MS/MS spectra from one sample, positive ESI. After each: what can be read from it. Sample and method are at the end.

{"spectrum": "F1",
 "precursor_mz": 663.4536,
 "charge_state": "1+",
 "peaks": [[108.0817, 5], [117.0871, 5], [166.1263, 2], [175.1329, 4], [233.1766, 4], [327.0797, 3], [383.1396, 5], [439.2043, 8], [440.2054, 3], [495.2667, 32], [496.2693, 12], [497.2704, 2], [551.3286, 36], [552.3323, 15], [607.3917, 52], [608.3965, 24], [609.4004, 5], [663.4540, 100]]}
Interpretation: [M+H]+, C42H63O4P, c1(OP(=O)(Oc2ccc(C(C)(C)C)cc2C(C)(C)C)Oc2ccc(C(C)(C)C)cc2C(C)(C)C)ccc(C(C)(C)C)cc1C(C)(C)C, Tris(2,4-di-tert-butylphenyl)phosphate [level 2]. Retention time: 6.4 min.

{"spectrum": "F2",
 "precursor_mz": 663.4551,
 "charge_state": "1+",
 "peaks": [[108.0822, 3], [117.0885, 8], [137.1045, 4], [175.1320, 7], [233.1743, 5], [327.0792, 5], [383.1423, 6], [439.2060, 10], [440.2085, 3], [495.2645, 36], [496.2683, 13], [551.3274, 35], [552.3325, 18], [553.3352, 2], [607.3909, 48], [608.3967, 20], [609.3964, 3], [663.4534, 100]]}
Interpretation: [M+H]+, C42H63O4P, C(C)(C)(C)c1ccc(OP(=O)(Oc2ccc(C(C)(C)C)cc2C(C)(C)C)Oc2ccc(C(C)(C)C)cc2C(C)(C)C)c(C(C)(C)C)c1, Tris(2,4-di-tert-butylphenyl)phosphate [level 2]. Retention time: 6.4 min.

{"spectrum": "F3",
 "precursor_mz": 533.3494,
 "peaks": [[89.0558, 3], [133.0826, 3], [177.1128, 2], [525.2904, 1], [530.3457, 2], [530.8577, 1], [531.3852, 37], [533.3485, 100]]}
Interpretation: Unassigned. Retention time: 5.1 min.

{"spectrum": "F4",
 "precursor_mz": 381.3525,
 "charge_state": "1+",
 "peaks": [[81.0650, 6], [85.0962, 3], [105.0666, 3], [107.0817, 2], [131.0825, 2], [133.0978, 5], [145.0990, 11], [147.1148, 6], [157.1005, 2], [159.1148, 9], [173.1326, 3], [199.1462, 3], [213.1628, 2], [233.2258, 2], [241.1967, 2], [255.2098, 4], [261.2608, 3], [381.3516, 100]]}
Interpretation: Ion formula C28H45+; adduct and structure open. Class: Steroids and steroid derivatives. Retention time: 5.8 min.

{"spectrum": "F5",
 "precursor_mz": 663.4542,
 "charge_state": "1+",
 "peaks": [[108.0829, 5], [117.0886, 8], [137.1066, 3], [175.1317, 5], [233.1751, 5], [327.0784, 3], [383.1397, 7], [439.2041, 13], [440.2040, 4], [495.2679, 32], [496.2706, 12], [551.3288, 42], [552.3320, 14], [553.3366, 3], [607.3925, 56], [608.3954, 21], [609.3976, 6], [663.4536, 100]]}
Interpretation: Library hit: Tris(2,4-di-tert-butylphenyl)phosphate; C42H63O4P; [M+H]+; CC(C)(C)c1ccc(OP(=O)(Oc2ccc(C(C)(C)C)cc2C(C)(C)C)Oc2ccc(C(C)(C)C)cc2C(C)(C)C)c(C(C)(C)C)c1. Compound class: Organic phosphoric acids and derivatives. Retention time: 6.4 min.

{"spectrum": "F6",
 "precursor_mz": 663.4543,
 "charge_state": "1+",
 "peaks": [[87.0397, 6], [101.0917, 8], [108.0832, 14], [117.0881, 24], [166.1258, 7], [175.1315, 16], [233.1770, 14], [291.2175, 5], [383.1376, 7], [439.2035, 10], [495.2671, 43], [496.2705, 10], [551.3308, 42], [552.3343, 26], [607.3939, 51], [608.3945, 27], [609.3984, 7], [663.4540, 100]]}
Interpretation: Tentative: Tris(2,4-di-tert-butylphenyl)phosphate (C42H63O4P, [M+H]+), CC(C)(C)c1ccc(OP(=O)(Oc2ccc(C(C)(C)C)cc2C(C)(C)C)Oc2ccc(C(C)(C)C)cc2C(C)(C)C)c(C(C)(C)C)c1, or a close isomer. Retention time: 6.4 min.

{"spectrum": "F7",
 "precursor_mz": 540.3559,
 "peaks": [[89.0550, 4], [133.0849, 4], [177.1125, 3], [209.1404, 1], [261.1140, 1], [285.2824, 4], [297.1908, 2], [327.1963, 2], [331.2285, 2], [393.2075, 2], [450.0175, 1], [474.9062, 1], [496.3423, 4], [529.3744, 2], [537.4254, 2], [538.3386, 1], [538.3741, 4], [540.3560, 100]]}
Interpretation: No confident match or formula. Retention time: 5.2 min.

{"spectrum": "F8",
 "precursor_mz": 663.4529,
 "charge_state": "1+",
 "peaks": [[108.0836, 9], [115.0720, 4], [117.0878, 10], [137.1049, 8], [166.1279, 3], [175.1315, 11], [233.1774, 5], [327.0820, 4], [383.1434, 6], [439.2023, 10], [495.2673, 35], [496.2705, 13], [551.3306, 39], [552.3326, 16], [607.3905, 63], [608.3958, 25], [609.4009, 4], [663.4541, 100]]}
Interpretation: Level 3: C42H63O4P | [M+H]+ | Tris(2,4-di-tert-butylphenyl)phosphate or isomer | CC(C)(C)c1ccc(OP(=O)(Oc2ccc(C(C)(C)C)cc2C(C)(C)C)Oc2ccc(C(C)(C)C)cc2C(C)(C)C)c(C(C)(C)C)c1. Retention time: 6.4 min.

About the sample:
Source: Homo sapiens
MS platform: maXis
Study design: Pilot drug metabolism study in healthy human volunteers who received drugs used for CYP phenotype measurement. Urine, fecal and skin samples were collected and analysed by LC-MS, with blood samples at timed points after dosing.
Clinical group: healthy
Material: skin
Dataset: DrugMetabolism
